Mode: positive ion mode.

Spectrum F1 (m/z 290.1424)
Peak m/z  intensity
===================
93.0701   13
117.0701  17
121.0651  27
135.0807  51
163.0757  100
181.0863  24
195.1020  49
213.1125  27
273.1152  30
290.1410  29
Fragment formulas: 163.0757 C10H11O2+, 135.0807 C9H11O+. C13H24NO4S+ fits the precursor and fragments; [M+H]+ of C13H23NO4S. Structure not assigned. It comes off at 300 s.

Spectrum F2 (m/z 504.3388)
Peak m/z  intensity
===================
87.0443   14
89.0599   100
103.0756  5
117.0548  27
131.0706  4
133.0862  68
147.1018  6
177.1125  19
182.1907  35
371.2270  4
Assigned ions: 182.1907 C12H24N+, 177.1125 C8H17O4+, 147.1018 C7H15O3+, 117.0548 C5H9O3+, 89.0599 C4H9O2+, 87.0443 C4H7O2+. The ion is C22H50NO11+. Class: Organooxygen compounds. It comes off at 290 s.

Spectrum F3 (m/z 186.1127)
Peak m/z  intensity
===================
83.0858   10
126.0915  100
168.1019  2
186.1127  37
Peaks explained: 126.0915 C7H12NO+, 83.0858 C6H11+. The ion is C9H16NO3+. It comes off at 257 s.

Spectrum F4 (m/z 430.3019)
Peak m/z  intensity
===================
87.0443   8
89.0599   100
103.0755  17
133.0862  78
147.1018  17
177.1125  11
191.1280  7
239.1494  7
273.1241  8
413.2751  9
Main product ions: 177.1125 C8H17O4+, 147.1018 C7H15O3+, 103.0755 C5H11O2+, 89.0599 C4H9O2+. C19H44NO9+; most likely C19H40O9 as [M+NH4]+. No structure assigned. Class: Organooxygen compounds. It comes off at 294 s.

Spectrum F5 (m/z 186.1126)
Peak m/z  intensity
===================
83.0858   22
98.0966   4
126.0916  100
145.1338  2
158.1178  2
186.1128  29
Peaks explained: 126.0916 C7H12NO+, 98.0966 C6H12N+, 83.0858 C6H11+. The ion is C9H16NO3+. It comes off at 292 s.

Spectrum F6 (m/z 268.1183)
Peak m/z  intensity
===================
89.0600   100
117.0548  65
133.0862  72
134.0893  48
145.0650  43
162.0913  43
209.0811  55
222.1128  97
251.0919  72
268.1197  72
Peaks explained: 251.0919 C13H15O5+, 222.1128 C12H16NO3+, 117.0548 C5H9O3+, 89.0600 C4H9O2+. The ion is C13H18NO5+. It comes off at 216 s.

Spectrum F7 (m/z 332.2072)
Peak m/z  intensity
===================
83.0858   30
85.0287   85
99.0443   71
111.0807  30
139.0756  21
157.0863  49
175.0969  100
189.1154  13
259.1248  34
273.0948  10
Assigned ions: 175.0969 C8H15O4+, 99.0443 C5H7O2+, 85.0287 C4H5O2+. Lipid: CAR 9:1;O2 (C16H29NO6, [M+H]+). It comes off at 293 s.

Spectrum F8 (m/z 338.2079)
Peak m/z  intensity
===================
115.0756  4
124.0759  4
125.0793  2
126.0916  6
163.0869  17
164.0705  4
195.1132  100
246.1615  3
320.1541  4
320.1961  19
Fragments: 195.1132 C10H15N2O2+, 163.0869 C9H11N2O+, 126.0916 C7H12NO+. C17H28N3O4+; most likely C17H27N3O4 as [M+H]+. No structure assigned. It comes off at 291 s.

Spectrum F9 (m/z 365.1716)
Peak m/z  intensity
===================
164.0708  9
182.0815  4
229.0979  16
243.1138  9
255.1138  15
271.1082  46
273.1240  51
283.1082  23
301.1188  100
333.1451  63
Peaks explained: 333.1451 C17H21N2O5+, 301.1188 C16H17N2O4+, 273.1240 C15H17N2O3+, 271.1082 C15H15N2O3+. C18H25N2O6+; most likely C18H24N2O6 as [M+H]+. No structure assigned. It comes off at 311 s.

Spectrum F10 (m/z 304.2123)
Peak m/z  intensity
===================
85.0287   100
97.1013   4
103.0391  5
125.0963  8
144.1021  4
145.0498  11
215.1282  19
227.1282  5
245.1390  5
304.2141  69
Main product ions: 215.1282 C11H19O4+, 85.0287 C4H5O2+. CAR 8:0;O, C15H29NO5, [M+H]+; acylcarnitine by its class-specific fragments. It comes off at 287 s.

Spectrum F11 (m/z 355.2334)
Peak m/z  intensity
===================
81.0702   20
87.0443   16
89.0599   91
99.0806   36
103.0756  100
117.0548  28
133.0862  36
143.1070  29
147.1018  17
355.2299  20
Fragment formulas: 143.1070 C8H15O2+, 103.0756 C5H11O2+, 99.0806 C6H11O+, 89.0599 C4H9O2+. C16H35O8+; most likely C16H34O8 as [M+H]+. No structure assigned. It comes off at 265 s.

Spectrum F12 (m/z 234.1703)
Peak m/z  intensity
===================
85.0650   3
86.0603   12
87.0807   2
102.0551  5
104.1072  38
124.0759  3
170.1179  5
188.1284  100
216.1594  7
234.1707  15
Main product ions: 216.1594 C11H22NO3+, 188.1284 C9H18NO3+, 170.1179 C9H16NO2+, 104.1072 C5H14NO+, 102.0551 C4H8NO2+, 86.0603 C4H8NO+. The ion is C11H24NO4+. Class: Organooxygen compounds. It comes off at 243 s.

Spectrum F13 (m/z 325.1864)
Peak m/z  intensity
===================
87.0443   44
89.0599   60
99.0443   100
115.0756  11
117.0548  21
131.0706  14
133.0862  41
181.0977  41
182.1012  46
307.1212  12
Fragments: 99.0443 C5H7O2+, 89.0599 C4H9O2+. C14H29O8+; most likely C14H28O8 as [M+H]+. No structure assigned. It comes off at 251 s.
Candidates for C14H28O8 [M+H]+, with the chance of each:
COC(=O)CCOCCOCCOCCOCCOCCO 0.14
not listed 0.86

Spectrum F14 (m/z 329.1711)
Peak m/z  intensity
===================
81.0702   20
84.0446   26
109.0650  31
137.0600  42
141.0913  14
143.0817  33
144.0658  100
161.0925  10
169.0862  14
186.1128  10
Fragment formulas: 144.0658 C6H10NO3+, 143.0817 C6H11N2O2+, 137.0600 C8H9O2+, 109.0650 C7H9O+. C15H25N2O6+; most likely C15H24N2O6 as [M+H]+. No structure assigned. Class: Carboxylic acids and derivatives. It comes off at 274 s.
Candidates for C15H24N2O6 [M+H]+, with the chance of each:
COC(=O)CCCCC=CC(=O)NC(CCC(N)=O)C(=O)OC (in silico) 0.13
not listed 0.87

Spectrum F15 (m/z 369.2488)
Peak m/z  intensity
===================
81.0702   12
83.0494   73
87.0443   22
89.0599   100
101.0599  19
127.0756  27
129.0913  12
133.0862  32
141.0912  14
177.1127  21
The ion is C17H37O8+. This ion alone may not settle the call. It comes off at 284 s.

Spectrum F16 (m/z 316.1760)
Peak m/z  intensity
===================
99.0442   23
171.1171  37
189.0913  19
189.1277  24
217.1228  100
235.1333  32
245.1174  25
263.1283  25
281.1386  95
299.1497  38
Main product ions: 299.1497 C15H23O6+, 281.1386 C15H21O5+, 245.1174 C15H17O3+, 235.1333 C14H19O3+, 217.1228 C14H17O2+, 171.1171 C13H15+. The ion is C15H26NO6+. Class: Prenol lipids. It comes off at 226 s.

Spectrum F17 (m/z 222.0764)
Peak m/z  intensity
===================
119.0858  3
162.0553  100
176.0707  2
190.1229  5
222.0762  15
C11H12NO4+; most likely C11H11NO4 as [M+H]+. No structure assigned. It comes off at 258 s.

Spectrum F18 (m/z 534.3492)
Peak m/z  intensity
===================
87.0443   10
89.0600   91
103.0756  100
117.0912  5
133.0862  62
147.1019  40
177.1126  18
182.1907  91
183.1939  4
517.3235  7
Assigned ions: 182.1907 C12H24N+, 177.1126 C8H17O4+, 147.1019 C7H15O3+, 103.0756 C5H11O2+, 89.0600 C4H9O2+, 87.0443 C4H7O2+. The ion is C23H52NO12+. Class: Organooxygen compounds. It comes off at 289 s.

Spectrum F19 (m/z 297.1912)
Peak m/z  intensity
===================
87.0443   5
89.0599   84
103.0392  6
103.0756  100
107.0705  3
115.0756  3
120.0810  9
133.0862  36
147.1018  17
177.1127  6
Main product ions: 103.0756 C5H11O2+, 89.0599 C4H9O2+. C13H29O7+; most likely C13H28O7 as [M+H]+. No structure assigned. It comes off at 219 s.
Candidates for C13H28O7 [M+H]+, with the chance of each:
hexaethylene glycol monomethyl ether, COCCOCCOCCOCCOCCOCCO 0.46
not listed 0.54

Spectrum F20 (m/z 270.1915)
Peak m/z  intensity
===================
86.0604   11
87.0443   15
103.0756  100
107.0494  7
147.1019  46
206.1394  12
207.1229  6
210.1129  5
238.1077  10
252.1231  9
Peaks explained: 206.1394 C9H20NO4+, 147.1019 C7H15O3+, 103.0756 C5H11O2+, 87.0443 C4H7O2+. C11H28NO6+; most likely C11H24O6 as [M+NH4]+. No structure assigned. Class: Organooxygen compounds. It comes off at 253 s.
Candidates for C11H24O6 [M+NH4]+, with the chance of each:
1,1-dimethoxy-2-[2-[2-(2-methoxyethoxy)ethoxy]ethoxy]ethane, COCCOCCOCCOCC(OC)OC 0.33
2,5,8,11,14-Pentaoxahexadecan-16-ol, COCCOCCOCCOCCOCCO 0.31
not listed 0.36

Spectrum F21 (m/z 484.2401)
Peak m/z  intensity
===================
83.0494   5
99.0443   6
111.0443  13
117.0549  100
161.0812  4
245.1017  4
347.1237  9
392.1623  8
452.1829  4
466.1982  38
Fragment formulas: 245.1017 C11H17O6+, 161.0812 C7H13O4+, 117.0549 C5H9O3+, 111.0443 C6H7O2+, 99.0443 C5H7O2+, 83.0494 C5H7O+. C20H38NO12+; most likely C20H34O12 as [M+NH4]+. No structure assigned. Class: Carboxylic acids and derivatives. It comes off at 311 s.

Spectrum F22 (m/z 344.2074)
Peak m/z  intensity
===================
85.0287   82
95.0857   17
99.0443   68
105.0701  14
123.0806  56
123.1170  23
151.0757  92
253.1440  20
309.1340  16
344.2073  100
Fragment formulas: 253.1440 C14H21O4+, 151.0757 C9H11O2+, 123.1170 C9H15+, 123.0806 C8H11O+, 99.0443 C5H7O2+, 85.0287 C4H5O2+. [M+H]+ of CAR 10:2;O2, C17H29NO6 (rule-based lipid annotation). It comes off at 301 s.

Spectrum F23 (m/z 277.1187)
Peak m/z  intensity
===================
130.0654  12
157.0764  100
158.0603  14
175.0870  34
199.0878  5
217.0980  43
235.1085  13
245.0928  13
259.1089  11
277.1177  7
Peaks explained: 217.0980 C12H13N2O2+, 175.0870 C10H11N2O+, 158.0603 C10H8NO+, 157.0764 C10H9N2+. C14H17N2O4+; most likely C14H16N2O4 as [M+H]+. No structure assigned. It comes off at 265 s.
Candidates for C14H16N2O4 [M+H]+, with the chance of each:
COC(=O)C1CC2(O)c3ccccc3NC2N1C(C)=O 0.07
COC(=O)C(Cc1c(O)[nH]c2ccccc12)NC(C)=O 0.05
methyl 2-acetamido-3-(1-hydroxyindol-3-yl)propanoate, COC(=O)C(Cc1cn(O)c2ccccc12)NC(C)=O 0.04
not listed 0.84

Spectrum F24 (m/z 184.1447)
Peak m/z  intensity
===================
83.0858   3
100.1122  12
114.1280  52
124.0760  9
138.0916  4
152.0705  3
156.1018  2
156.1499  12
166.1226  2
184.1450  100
Main product ions: 114.1280 C7H16N+, 100.1122 C6H14N+. C9H18N3O+; most likely C9H17N3O as [M+H]+. No structure assigned. It comes off at 251 s.
Candidates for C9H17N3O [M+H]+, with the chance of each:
2-amino-4-hexyl-1,4-dihydroimidazol-5-one, CCCCCCC1N=C(N)NC1=O 0.14
CCCCCC1C(=O)N=C(N)N1C (in silico) 0.09
not listed 0.77

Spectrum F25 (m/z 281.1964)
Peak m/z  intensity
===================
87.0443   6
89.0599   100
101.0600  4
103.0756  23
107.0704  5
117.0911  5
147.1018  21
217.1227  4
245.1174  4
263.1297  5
Fragment formulas: 147.1018 C7H15O3+, 117.0911 C6H13O2+, 107.0704 C4H11O3+, 103.0756 C5H11O2+, 89.0599 C4H9O2+, 87.0443 C4H7O2+. C13H29O6+; most likely C13H28O6 as [M+H]+. No structure assigned. Class: Organooxygen compounds. It comes off at 251 s.

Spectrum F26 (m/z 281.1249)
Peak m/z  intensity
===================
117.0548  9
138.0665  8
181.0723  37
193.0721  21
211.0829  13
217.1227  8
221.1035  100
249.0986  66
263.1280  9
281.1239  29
Assigned ions: 249.0986 C11H13N4O3+, 221.1035 C10H13N4O2+, 193.0721 C8H9N4O2+, 181.0723 C7H9N4O2+. C12H17N4O4+; most likely C12H16N4O4 as [M+H]+. No structure assigned. Class: Imidazopyrimidines. It comes off at 284 s.
Candidates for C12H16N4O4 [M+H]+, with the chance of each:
methyl 4-(3,7-dimethyl-2,6-dioxopurin-1-yl)butanoate, COC(=O)CCCn1c(=O)c2c(ncn2C)n(C)c1=O (in silico) 0.22
not listed 0.78

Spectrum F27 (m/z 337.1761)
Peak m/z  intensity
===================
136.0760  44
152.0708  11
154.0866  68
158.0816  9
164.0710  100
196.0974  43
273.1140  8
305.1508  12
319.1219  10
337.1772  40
Assigned ions: 305.1508 C16H21N2O4+, 196.0974 C10H14NO3+, 164.0710 C9H10NO2+, 154.0866 C8H12NO2+, 152.0708 C8H10NO2+, 136.0760 C8H10NO+. The ion is C17H25N2O5+. It comes off at 265 s.

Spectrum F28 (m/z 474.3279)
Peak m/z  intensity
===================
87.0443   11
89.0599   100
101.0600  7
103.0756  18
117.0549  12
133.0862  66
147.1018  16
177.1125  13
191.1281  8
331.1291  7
Fragments: 177.1125 C8H17O4+, 147.1018 C7H15O3+, 103.0756 C5H11O2+, 89.0599 C4H9O2+. C21H48NO10+; most likely C21H44O10 as [M+NH4]+. No structure assigned. Class: Organooxygen compounds. It comes off at 303 s.
Candidates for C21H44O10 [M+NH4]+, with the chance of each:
CCOCCOCCOCCOCCOCCOCCOCCOCCOCCOC 0.12
not listed 0.88

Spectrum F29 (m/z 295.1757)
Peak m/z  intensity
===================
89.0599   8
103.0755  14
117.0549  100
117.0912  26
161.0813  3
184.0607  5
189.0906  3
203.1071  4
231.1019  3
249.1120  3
Assigned ions: 117.0912 C6H13O2+, 117.0549 C5H9O3+, 103.0755 C5H11O2+, 89.0599 C4H9O2+. C13H27O7+; most likely C13H26O7 as [M+H]+. No structure assigned. Class: Carboxylic acids and derivatives. It comes off at 299 s.
Candidates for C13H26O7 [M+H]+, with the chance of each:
CCOCCOCCOCCOCCOCC(=O)OC 0.27
not listed 0.73

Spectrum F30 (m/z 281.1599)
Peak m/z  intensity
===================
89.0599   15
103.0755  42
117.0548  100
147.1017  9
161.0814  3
Fragment formulas: 147.1017 C7H15O3+, 117.0548 C5H9O3+, 103.0755 C5H11O2+, 89.0599 C4H9O2+. C12H25O7+; most likely C12H24O7 as [M+H]+. No structure assigned. It comes off at 256 s.
Candidates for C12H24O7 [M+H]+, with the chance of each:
COCCOCCOCCOCCOCC(=O)OC 0.47
COCCOCCOCCOCCOC(=O)COC 0.04
not listed 0.49

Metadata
Source given for the study: environmental samples
MS platform: Q Exactive
Study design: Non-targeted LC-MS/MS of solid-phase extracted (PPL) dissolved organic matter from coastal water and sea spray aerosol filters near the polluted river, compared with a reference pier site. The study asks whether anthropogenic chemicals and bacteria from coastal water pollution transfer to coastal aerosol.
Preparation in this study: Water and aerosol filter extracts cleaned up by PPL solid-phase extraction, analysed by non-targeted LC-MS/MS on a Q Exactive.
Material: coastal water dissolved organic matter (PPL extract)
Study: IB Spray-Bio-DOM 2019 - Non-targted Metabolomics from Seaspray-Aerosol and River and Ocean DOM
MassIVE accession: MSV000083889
